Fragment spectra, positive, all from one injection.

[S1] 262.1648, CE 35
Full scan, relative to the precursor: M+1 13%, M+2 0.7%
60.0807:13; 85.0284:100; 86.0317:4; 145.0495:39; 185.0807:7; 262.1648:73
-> [M+H]+ of CAR 5:0;O, C12H23NO5 (rule-based lipid annotation). Retention 1.9 min.
Annotated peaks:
  60.0807 = C3H10N+
  85.0284 = C4H5O2+ (C8H19NO3 lost)
  145.0495 = C6H9O4+ (C6H15NO lost)
  185.0807 = C9H13O4+ (C3H11NO lost)
  262.1648 = C12H24NO5+ precursor

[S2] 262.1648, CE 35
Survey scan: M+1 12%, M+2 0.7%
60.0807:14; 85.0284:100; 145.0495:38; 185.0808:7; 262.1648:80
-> Level 3: CAR 5:0;O | C12H23NO5 | [M+H]+. The places of the oxygens and of any double bond are not determined. Retention 2.0 min.
Annotated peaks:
  60.0807 = C3H10N+
  85.0284 = C4H5O2+ (C8H19NO3 lost)
  145.0495 = C6H9O4+ (C6H15NO lost)
  185.0808 = C9H13O4+ (C3H11NO lost)
  262.1648 = C12H24NO5+ precursor

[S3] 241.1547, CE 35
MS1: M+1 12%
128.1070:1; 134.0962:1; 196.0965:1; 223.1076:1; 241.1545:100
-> The ion is C12H21N2O3+. Confidence 0.98. Retention 2.0 min.
Annotated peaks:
  128.1070 = C7H14NO+ (C5H7NO2 lost)
  134.0962 = C9H12N+ (C3H9NO3 lost)
  196.0965 = C10H14NO3+ (C2H7N lost)
  241.1545 = C12H21N2O3+ precursor

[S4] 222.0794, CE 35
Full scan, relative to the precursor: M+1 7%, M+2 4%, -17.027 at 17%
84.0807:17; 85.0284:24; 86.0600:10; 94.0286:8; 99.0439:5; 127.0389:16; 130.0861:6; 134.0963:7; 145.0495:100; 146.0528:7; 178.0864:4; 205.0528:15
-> C8H16NO4S+ fits the precursor and fragments; [M+H]+ of C8H15NO4S. Structure not assigned. Retention 2.0 min.
Annotated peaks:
  84.0807 = C5H10N+ (C3H6O4S lost)
  85.0284 = C4H5O2+ (C4H11NO2S lost)
  86.0600 = C4H8NO+ (C4H8O3S lost)
  94.0286 = C5H4NO+ (C3H12O3S lost)
  99.0439 = C5H7O2+ (C3H9NO2S lost)
  127.0389 = C6H7O3+ (C2H9NOS lost)
  130.0861 = C6H12NO2+ (C2H4O2S lost)
  145.0495 = C6H9O4+ (C2H7NS lost)
  205.0528 = C8H13O4S+ (NH3 lost)

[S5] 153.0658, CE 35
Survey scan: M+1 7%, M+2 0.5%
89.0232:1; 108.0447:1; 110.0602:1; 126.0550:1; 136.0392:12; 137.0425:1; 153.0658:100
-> Likely formula C7H8N2O2 ([M+H]+, ion C7H9N2O2+). Confidence 0.93. Retention 2.0 min.
Ranked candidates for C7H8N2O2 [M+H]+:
  N1-Methyl-4-pyridone-3-carboxamide, Cn1ccc(=O)c(C(N)=O)c1 30%
  1,5,6,7-tetrahydrocyclopenta[d]pyrimidine-2,4-dione, O=c1[nH]c2c(c(=O)[nH]1)CCC2 3%
  something else 67%
Annotated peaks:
  108.0447 = C6H6NO+ (CH3NO lost)
  110.0602 = C6H8NO+ (HNCO lost)
  126.0550 = C6H8NO2+ (HCN lost)
  136.0392 = C7H6NO2+ (NH3 lost)
  153.0658 = C7H9N2O2+ precursor

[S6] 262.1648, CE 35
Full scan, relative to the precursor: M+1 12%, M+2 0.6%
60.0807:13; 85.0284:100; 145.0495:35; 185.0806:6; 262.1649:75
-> CAR 5:0;O, C12H23NO5, [M+H]+; acylcarnitine by its class-specific fragments. Retention 2.0 min.
Annotated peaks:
  60.0807 = C3H10N+
  85.0284 = C4H5O2+ (C8H19NO3 lost)
  145.0495 = C6H9O4+ (C6H15NO lost)
  185.0806 = C9H13O4+ (C3H11NO lost)
  262.1649 = C12H24NO5+ precursor

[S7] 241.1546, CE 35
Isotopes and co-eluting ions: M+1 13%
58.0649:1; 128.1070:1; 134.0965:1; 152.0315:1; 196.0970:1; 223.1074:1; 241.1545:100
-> The ion is C12H21N2O3+. Confidence 0.98. Retention 2.0 min.
Annotated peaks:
  58.0649 = C3H8N+ (C9H13NO3 lost)
  128.1070 = C7H14NO+ (C5H7NO2 lost)
  134.0965 = C9H12N+ (C3H9NO3 lost)
  196.0970 = C10H14NO3+ (C2H7N lost)
  241.1545 = C12H21N2O3+ precursor

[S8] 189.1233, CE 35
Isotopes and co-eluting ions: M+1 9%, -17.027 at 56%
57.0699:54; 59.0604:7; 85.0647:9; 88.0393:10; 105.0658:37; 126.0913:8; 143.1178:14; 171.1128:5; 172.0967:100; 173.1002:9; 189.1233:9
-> Likely formula C8H16N2O3 ([M+H]+, ion C8H17N2O3+). Class: Carboxylic acids and derivatives. Confidence 0.99. Retention 2.0 min.
Ranked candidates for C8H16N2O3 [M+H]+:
  2-amino-3-(3-methylbutanoylamino)propanoic acid, CC(C)CC(=O)NCC(N)C(=O)O 16%
  something else 84%
Annotated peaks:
  57.0699 = C4H9+ (C4H8N2O3 lost)
  59.0604 = C2H7N2+ (C6H10O3 lost)
  85.0647 = C5H9O+ (C3H8N2O2 lost)
  88.0393 = C3H6NO2+ (C5H11NO lost)
  105.0658 = C3H9N2O2+ (C5H8O lost)
  126.0913 = C7H12NO+ (CH5NO2 lost)
  143.1178 = C7H15N2O+ (CH2O2 lost)
  171.1128 = C8H15N2O2+ (H2O lost)
  172.0967 = C8H14NO3+ (NH3 lost)
  189.1233 = C8H17N2O3+ precursor

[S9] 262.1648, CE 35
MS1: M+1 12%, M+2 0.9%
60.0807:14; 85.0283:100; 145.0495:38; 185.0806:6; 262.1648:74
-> [M+H]+ of CAR 5:0;O, C12H23NO5 (rule-based lipid annotation). Retention 2.0 min.
Annotated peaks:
  60.0807 = C3H10N+
  85.0283 = C4H5O2+ (C8H19NO3 lost)
  145.0495 = C6H9O4+ (C6H15NO lost)
  185.0806 = C9H13O4+ (C3H11NO lost)
  262.1648 = C12H24NO5+ precursor

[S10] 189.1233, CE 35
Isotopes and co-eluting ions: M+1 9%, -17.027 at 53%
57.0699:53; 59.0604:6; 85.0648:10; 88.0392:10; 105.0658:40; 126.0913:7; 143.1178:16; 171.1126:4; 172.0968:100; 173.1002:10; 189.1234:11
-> Likely formula C8H16N2O3 ([M+H]+, ion C8H17N2O3+). Class: Carboxylic acids and derivatives. Confidence 0.99. Retention 2.0 min.
Ranked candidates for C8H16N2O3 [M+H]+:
  2-amino-3-(3-methylbutanoylamino)propanoic acid, CC(C)CC(=O)NCC(N)C(=O)O 16%
  something else 84%
Annotated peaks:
  57.0699 = C4H9+ (C4H8N2O3 lost)
  59.0604 = C2H7N2+ (C6H10O3 lost)
  85.0648 = C5H9O+ (C3H8N2O2 lost)
  88.0392 = C3H6NO2+ (C5H11NO lost)
  105.0658 = C3H9N2O2+ (C5H8O lost)
  126.0913 = C7H12NO+ (CH5NO2 lost)
  143.1178 = C7H15N2O+ (CH2O2 lost)
  171.1126 = C8H15N2O2+ (H2O lost)
  172.0968 = C8H14NO3+ (NH3 lost)
  189.1234 = C8H17N2O3+ precursor

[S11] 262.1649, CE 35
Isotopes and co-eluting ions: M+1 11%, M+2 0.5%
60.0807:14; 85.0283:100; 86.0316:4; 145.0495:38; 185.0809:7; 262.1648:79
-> acylcarnitine; CAR 5:0;O; C12H23NO5; [M+H]+. Retention 2.0 min.
Annotated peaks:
  60.0807 = C3H10N+
  85.0283 = C4H5O2+ (C8H19NO3 lost)
  145.0495 = C6H9O4+ (C6H15NO lost)
  185.0809 = C9H13O4+ (C3H11NO lost)
  262.1648 = C12H24NO5+ precursor

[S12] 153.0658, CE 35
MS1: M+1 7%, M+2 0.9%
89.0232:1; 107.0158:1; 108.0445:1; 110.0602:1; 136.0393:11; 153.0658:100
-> Likely formula C7H8N2O2 ([M+H]+, ion C7H9N2O2+). Confidence 0.85. Retention 2.0 min.
Ranked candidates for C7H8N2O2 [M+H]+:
  N1-Methyl-4-pyridone-3-carboxamide, Cn1ccc(=O)c(C(N)=O)c1 36%
  something else 64%
Annotated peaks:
  108.0445 = C6H6NO+ (CH3NO lost)
  110.0602 = C6H8NO+ (HNCO lost)
  136.0393 = C7H6NO2+ (NH3 lost)
  153.0658 = C7H9N2O2+ precursor

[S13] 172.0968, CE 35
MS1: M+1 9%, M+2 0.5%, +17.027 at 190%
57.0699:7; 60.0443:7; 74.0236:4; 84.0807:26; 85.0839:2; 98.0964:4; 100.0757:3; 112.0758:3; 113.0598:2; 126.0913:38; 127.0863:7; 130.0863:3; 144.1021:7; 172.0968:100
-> The ion is C8H14NO3+. Confidence 0.99. Retention 2.0 min.
Annotated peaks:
  57.0699 = C4H9+ (C4H5NO3 lost)
  60.0443 = C2H6NO+ (C6H8O2 lost)
  74.0236 = C2H4NO2+ (C6H10O lost)
  84.0807 = C5H10N+ (C3H4O3 lost)
  98.0964 = C6H12N+ (C2H2O3 lost)
  100.0757 = C5H10NO+ (C3H4O2 lost)
  112.0758 = C6H10NO+ (C2H4O2 lost)
  113.0598 = C6H9O2+ (C2H5NO lost)
  126.0913 = C7H12NO+ (CH2O2 lost)
  130.0863 = C6H12NO2+ (C2H2O lost)
  144.1021 = C7H14NO2+ (CO lost)
  172.0968 = C8H14NO3+ precursor

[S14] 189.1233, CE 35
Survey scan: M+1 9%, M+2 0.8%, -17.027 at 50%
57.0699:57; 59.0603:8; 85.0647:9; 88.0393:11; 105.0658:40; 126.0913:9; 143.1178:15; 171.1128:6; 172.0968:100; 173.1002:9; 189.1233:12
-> Likely formula C8H16N2O3 ([M+H]+, ion C8H17N2O3+). Class: Carboxylic acids and derivatives. Confidence 0.99. Retention 2.0 min.
Ranked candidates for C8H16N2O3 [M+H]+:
  2-amino-3-(3-methylbutanoylamino)propanoic acid, CC(C)CC(=O)NCC(N)C(=O)O 16%
  something else 84%
Annotated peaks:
  57.0699 = C4H9+ (C4H8N2O3 lost)
  59.0603 = C2H7N2+ (C6H10O3 lost)
  85.0647 = C5H9O+ (C3H8N2O2 lost)
  88.0393 = C3H6NO2+ (C5H11NO lost)
  105.0658 = C3H9N2O2+ (C5H8O lost)
  126.0913 = C7H12NO+ (CH5NO2 lost)
  143.1178 = C7H15N2O+ (CH2O2 lost)
  171.1128 = C8H15N2O2+ (H2O lost)
  172.0968 = C8H14NO3+ (NH3 lost)
  189.1233 = C8H17N2O3+ precursor

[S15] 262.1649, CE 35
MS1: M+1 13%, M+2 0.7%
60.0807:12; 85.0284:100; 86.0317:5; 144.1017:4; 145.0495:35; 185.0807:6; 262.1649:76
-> acylcarnitine; CAR 5:0;O; C12H23NO5; [M+H]+. Retention 2.0 min.
Annotated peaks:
  60.0807 = C3H10N+
  85.0284 = C4H5O2+ (C8H19NO3 lost)
  144.1017 = C7H14NO2+ (C5H10O3 lost)
  145.0495 = C6H9O4+ (C6H15NO lost)
  185.0807 = C9H13O4+ (C3H11NO lost)
  262.1649 = C12H24NO5+ precursor

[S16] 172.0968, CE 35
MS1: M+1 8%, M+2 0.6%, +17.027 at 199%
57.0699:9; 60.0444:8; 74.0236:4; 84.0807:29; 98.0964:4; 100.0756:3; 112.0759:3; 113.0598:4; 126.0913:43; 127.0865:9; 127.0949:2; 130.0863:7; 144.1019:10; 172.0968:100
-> The ion is C8H14NO3+. Confidence 0.99. Retention 2.0 min.
Annotated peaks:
  57.0699 = C4H9+ (C4H5NO3 lost)
  60.0444 = C2H6NO+ (C6H8O2 lost)
  74.0236 = C2H4NO2+ (C6H10O lost)
  84.0807 = C5H10N+ (C3H4O3 lost)
  98.0964 = C6H12N+ (C2H2O3 lost)
  100.0756 = C5H10NO+ (C3H4O2 lost)
  112.0759 = C6H10NO+ (C2H4O2 lost)
  113.0598 = C6H9O2+ (C2H5NO lost)
  126.0913 = C7H12NO+ (CH2O2 lost)
  130.0863 = C6H12NO2+ (C2H2O lost)
  144.1019 = C7H14NO2+ (CO lost)
  172.0968 = C8H14NO3+ precursor

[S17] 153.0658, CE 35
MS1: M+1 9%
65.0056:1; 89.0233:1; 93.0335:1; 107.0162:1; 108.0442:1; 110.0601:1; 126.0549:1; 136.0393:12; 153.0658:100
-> Likely formula C7H8N2O2 ([M+H]+, ion C7H9N2O2+). Confidence 1.00. Retention 2.0 min.
Ranked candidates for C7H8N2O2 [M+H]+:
  N1-Methyl-2-pyridone-5-carboxamide, Cn1cc(C(N)=O)ccc1=O 34%
  5-amino-2-hydroxybenzamide, NC(=O)c1cc(N)ccc1O 12%
  N1-Methyl-4-pyridone-3-carboxamide, Cn1ccc(=O)c(C(N)=O)c1 5%
  something else 49%
Annotated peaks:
  93.0335 = C6H5O+ (CH4N2O lost)
  108.0442 = C6H6NO+ (CH3NO lost)
  110.0601 = C6H8NO+ (HNCO lost)
  126.0549 = C6H8NO2+ (HCN lost)
  136.0393 = C7H6NO2+ (NH3 lost)
  153.0658 = C7H9N2O2+ precursor

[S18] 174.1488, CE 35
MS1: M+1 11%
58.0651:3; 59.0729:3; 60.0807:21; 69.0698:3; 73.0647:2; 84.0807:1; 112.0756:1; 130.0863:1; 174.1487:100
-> The ion is C9H20NO2+. Class: Carboxylic acids and derivatives. Confidence 1.00. Retention 2.0 min.
Annotated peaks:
  58.0651 = C3H8N+ (C6H12O2 lost)
  60.0807 = C3H10N+ (C6H10O2 lost)
  69.0698 = C5H9+ (C4H11NO2 lost)
  73.0647 = C4H9O+ (C5H11NO lost)
  84.0807 = C5H10N+ (C4H10O2 lost)
  112.0756 = C6H10NO+ (C3H10O lost)
  130.0863 = C6H12NO2+ (C3H8 lost)
  174.1487 = C9H20NO2+ precursor

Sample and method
Acquired on: Thermo Orbitrap Exploris 480
Run type: pooled QC
This injection: material: Urine; chromatography: Reversed phase; ACQUITY UPLC HSS C18 (100 x 2.1mm,1.8um)
Dataset: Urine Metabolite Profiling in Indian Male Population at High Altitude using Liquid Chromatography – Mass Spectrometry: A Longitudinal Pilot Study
